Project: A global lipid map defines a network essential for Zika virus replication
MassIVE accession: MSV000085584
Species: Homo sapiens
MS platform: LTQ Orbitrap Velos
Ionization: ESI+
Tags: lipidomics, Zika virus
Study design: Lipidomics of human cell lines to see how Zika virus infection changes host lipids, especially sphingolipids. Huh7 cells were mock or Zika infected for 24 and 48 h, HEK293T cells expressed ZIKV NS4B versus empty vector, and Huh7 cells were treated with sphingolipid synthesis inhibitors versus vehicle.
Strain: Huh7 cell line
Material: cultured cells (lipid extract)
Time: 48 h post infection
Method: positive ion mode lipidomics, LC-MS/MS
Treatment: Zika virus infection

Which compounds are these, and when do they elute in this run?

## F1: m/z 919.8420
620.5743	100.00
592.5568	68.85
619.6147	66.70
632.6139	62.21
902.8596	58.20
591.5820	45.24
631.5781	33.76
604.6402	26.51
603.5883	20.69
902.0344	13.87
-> The ion is C57H111N2O6+. Another ion of the same compound would help confirm this. Confidence 0.95. tR 1704 s.
Peak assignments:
591.5820 C38H75N2O2+
604.6402 C41H82NO+
619.6147 C40H79N2O2+
631.5781 C40H75N2O3+

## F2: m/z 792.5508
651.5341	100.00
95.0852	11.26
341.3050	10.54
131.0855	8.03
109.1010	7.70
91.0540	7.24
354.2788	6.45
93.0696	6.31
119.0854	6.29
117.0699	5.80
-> Fragments are those of a phosphatidylethanolamine. Mass fits PE 40:6, C45H78NO8P, as [M+H]+. Sum composition; the individual chains are not resolved. tR 1238 s.
Peak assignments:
91.0540 C7H7+
93.0696 C7H9+
95.0852 C7H11+
109.1010 C8H13+
117.0699 C9H9+
119.0854 C9H11+
131.0855 C10H11+
341.3050 C21H41O3+
354.2788 C24H36NO+
651.5341 C43H71O4+

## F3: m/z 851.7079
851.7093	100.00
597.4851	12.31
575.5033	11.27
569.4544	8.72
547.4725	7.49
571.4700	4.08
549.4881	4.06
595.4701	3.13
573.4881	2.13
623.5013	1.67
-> Likely formula C53H96O6 ([M+Na]+, ion C53H96NaO6+). Confidence 0.97. tR 1625 s.
Peak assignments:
547.4725 C35H63O4+
549.4881 C35H65O4+
573.4881 C37H65O4+
595.4701 C37H64NaO4+
623.5013 C39H68NaO4+
851.7093 precursor

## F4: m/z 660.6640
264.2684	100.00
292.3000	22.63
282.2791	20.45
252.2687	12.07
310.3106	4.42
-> ceramide; Cer 18:1;O2/26:0; C44H87NO3; [M+H-H2O]+. Double-bond positions are not determined. tR 1555 s.
Peak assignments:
252.2687 C17H34N+
264.2684 C18H34N+
282.2791 C18H36NO+
292.3000 C20H38N+
310.3106 C20H40NO+

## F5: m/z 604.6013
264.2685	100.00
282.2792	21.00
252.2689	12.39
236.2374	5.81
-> The ion is C40H78NO2+. Confidence 1.00. tR 1462 s.
Peak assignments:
236.2374 C16H30N+
252.2689 C17H34N+
264.2685 C18H34N+
282.2792 C18H36NO+

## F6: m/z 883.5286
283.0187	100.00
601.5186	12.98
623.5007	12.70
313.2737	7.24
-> Likely formula C45H81O13P ([M+Na]+, ion C45H81NaO13P+). Likely class: Glycerophospholipids. Confidence 0.96. tR 993 s.
Peak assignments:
283.0187 C6H13NaO9P+
313.2737 C19H37O3+

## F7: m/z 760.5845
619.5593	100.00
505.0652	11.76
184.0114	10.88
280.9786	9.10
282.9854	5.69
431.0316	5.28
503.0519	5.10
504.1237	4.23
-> The ion is C42H83NO8P+. Confidence 0.98. tR 1358 s.

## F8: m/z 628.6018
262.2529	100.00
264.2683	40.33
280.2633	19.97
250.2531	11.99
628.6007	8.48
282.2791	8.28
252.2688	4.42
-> The ion is C42H78NO2+. Confidence 1.00. tR 1412 s.
Peak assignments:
250.2531 C17H32N+
252.2688 C17H34N+
262.2529 C18H32N+
264.2683 C18H34N+
280.2633 C18H34NO+
282.2791 C18H36NO+
628.6007 precursor

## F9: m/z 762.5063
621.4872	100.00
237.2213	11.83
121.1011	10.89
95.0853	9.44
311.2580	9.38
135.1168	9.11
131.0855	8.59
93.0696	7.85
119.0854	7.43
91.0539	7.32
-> The ion is C43H73NO8P+. Likely class: Glycerophospholipids. Confidence 1.00. tR 1002 s.
Peak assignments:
91.0539 C7H7+
93.0696 C7H9+
95.0853 C7H11+
119.0854 C9H11+
121.1011 C9H13+
131.0855 C10H11+
135.1168 C10H15+
237.2213 C16H29O+
311.2580 C19H35O3+
621.4872 C41H65O4+

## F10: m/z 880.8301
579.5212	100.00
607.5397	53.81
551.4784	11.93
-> The ion is C55H110NO6+. Confidence 1.00. tR 1733 s.

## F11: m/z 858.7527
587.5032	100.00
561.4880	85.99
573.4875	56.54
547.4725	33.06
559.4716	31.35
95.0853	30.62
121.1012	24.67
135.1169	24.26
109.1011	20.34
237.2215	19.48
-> Level 3: TG 51:4 | C54H96O6 | [M+NH4]+. Sum composition; the individual chains are not resolved. tR 1612 s.
Peak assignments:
95.0853 C7H11+
109.1011 C8H13+
121.1012 C9H13+
135.1169 C10H15+
237.2215 C16H29O+
547.4725 C35H63O4+
559.4716 C36H63O4+
561.4880 C36H65O4+
573.4875 C37H65O4+
587.5032 C38H67O4+

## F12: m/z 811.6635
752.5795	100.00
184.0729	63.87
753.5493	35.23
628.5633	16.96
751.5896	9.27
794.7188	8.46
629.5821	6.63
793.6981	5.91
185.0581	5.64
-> Fragments are those of a sphingomyelin. Mass fits SM 42:3;O2, C47H91N2O6P, as [M+H]+. tR 1325 s.
Peak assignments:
184.0729 C5H15NO4P+
185.0581 C5H14O5P+

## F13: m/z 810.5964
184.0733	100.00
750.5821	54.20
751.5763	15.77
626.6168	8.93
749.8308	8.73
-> Lipid: PC 38:4 (C46H84NO8P, [M+H]+). Sum composition; the individual chains are not resolved. tR 1229 s.
Peak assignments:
184.0733 C5H15NO4P+
750.5821 C44H81NO6P+

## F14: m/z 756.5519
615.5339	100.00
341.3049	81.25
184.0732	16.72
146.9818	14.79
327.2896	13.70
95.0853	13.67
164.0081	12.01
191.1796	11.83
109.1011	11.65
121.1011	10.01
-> The ion is C42H79NO8P+. Confidence 1.00. tR 1288 s.
Peak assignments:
95.0853 C7H11+
109.1011 C8H13+
121.1011 C9H13+
184.0732 C5H15NO4P+
191.1796 C14H23+
327.2896 C20H39O3+
341.3049 C21H41O3+
615.5339 C40H71O4+

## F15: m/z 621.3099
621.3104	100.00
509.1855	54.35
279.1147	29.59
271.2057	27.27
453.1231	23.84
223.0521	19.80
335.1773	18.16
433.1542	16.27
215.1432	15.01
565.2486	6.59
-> Likely formula C33H50O7P2 ([M+H]+, ion C33H51O7P2+). Confidence 0.96. tR 754 s.
Ranked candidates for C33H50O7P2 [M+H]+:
CC(C)(C)c1ccc(OP2OCC3(CO2)COP(=O)(Oc2ccc(C(C)(C)C)cc2C(C)(C)C)OC3)c(C(C)(C)C)c1 30%
CC(C)(C)c1ccc(OP2(=O)OCC3(CO2)COP(=O)(c2ccc(C(C)(C)C)cc2C(C)(C)C)OC3)c(C(C)(C)C)c1 (in silico) 4%
none of these 66%
Peak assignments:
215.1432 C15H19O+
223.0521 C11H12O3P+
271.2057 C19H27O+
279.1147 C15H20O3P+
335.1773 C19H28O3P+
433.1542 C19H31O7P2+
453.1231 C21H27O7P2+
509.1855 C25H35O7P2+
565.2486 C29H43O7P2+
621.3104 precursor

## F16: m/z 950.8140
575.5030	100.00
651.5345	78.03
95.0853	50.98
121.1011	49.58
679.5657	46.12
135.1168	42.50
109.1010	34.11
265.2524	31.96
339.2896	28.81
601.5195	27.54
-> Level 3: TG 58:7 | C61H104O6 | [M+NH4]+. tR 1643 s.
Peak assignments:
95.0853 C7H11+
109.1010 C8H13+
121.1011 C9H13+
135.1168 C10H15+
265.2524 C18H33O+
339.2896 C21H39O3+
575.5030 C37H67O4+
601.5195 C39H69O4+
651.5345 C43H71O4+
679.5657 C45H75O4+

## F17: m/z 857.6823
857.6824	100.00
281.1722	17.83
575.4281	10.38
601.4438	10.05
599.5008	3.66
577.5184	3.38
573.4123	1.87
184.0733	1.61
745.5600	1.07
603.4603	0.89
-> Likely formula C51H94O8 ([M+Na]+, ion C51H94NaO8+). Confidence 0.97. tR 1538 s.
Peak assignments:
281.1722 C14H26NaO4+
573.4123 C33H58NaO6+
601.4438 C35H62NaO6+
745.5600 C43H78NaO8+
857.6824 precursor

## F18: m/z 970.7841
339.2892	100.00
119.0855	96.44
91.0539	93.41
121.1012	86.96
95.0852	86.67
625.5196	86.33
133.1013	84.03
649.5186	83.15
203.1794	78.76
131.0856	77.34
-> Likely formula C63H100O6 ([M+NH4]+, ion C63H104NO6+). Confidence 1.00. tR 1600 s.
Peak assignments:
91.0539 C7H7+
95.0852 C7H11+
119.0855 C9H11+
121.1012 C9H13+
131.0856 C10H11+
133.1013 C10H13+
203.1794 C15H23+
339.2892 C21H39O3+
625.5196 C41H69O4+
649.5186 C43H69O4+

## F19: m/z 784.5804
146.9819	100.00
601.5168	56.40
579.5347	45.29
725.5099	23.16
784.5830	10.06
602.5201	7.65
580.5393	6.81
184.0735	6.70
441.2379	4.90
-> Tentative composition C42H84NNaO8P+. Confidence 0.63. tR 1308 s.
Peak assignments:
146.9819 C2H5NaO4P+
441.2379 C21H39NaO6P+
725.5099 C39H75NaO8P+
784.5830 precursor

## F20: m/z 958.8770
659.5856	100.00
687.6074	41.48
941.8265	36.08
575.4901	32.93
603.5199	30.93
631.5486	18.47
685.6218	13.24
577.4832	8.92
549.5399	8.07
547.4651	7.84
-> The ion is C61H116NO6+. Likely class: Glycerolipids. Confidence 1.00. tR 1725 s.
Peak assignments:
575.4901 C36H65NO4+•
577.4832 C36H65O5+
603.5199 C38H69NO4+•
659.5856 C42H77NO4+•

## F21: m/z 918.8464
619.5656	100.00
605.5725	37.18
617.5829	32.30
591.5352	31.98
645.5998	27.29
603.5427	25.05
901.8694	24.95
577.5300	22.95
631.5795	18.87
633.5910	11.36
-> The ion is C58H112NO6+. Likely class: Glycerolipids. Confidence 0.99. tR 1715 s.
Peak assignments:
591.5352 C38H71O4+
619.5656 C40H75O4+
645.5998 C39H81O6+

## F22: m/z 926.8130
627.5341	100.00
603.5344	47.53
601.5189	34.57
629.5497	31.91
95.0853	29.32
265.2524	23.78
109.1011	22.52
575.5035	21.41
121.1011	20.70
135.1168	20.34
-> [M+NH4]+ of TG 56:5, C59H104O6 (rule-based lipid annotation). tR 1657 s.
Peak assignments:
95.0853 C7H11+
109.1011 C8H13+
121.1011 C9H13+
135.1168 C10H15+
265.2524 C18H33O+
575.5035 C37H67O4+
601.5189 C39H69O4+
603.5344 C39H71O4+
627.5341 C41H71O4+
629.5497 C41H73O4+

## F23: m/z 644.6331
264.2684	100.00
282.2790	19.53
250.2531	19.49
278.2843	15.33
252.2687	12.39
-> Level 3: Cer 18:1;O2/25:1 | C43H83NO3 | [M+H-H2O]+. Double-bond positions are not determined. tR 1487 s.
Peak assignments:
250.2531 C17H32N+
252.2687 C17H34N+
264.2684 C18H34N+
278.2843 C19H36N+
282.2790 C18H36NO+

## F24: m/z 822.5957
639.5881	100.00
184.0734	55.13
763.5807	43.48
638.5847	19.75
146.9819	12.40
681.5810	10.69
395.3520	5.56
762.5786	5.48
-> The ion is C47H85NO8P+. Confidence 0.94. tR 1350 s.
Peak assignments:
184.0734 C5H15NO4P+
395.3520 C25H47O3+
681.5810 C45H77O4+
762.5786 C45H81NO6P+

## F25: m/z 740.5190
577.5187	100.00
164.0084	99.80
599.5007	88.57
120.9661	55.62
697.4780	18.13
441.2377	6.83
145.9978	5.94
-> Likely formula C39H76NO8P ([M+Na]+, ion C39H76NNaO8P+). Likely class: Glycerophospholipids. Confidence 0.93. tR 1246 s.
Peak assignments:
145.9978 C2H6NNaO3P+
164.0084 C2H8NNaO4P+
441.2377 C21H39NaO6P+
599.5007 C37H68NaO4+
697.4780 C37H71NaO8P+

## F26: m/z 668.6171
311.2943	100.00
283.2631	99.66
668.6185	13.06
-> Tentative composition C41H82NO5+. tR 1387 s.
Peak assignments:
283.2631 C18H35O2+
311.2943 C20H39O2+
668.6185 precursor
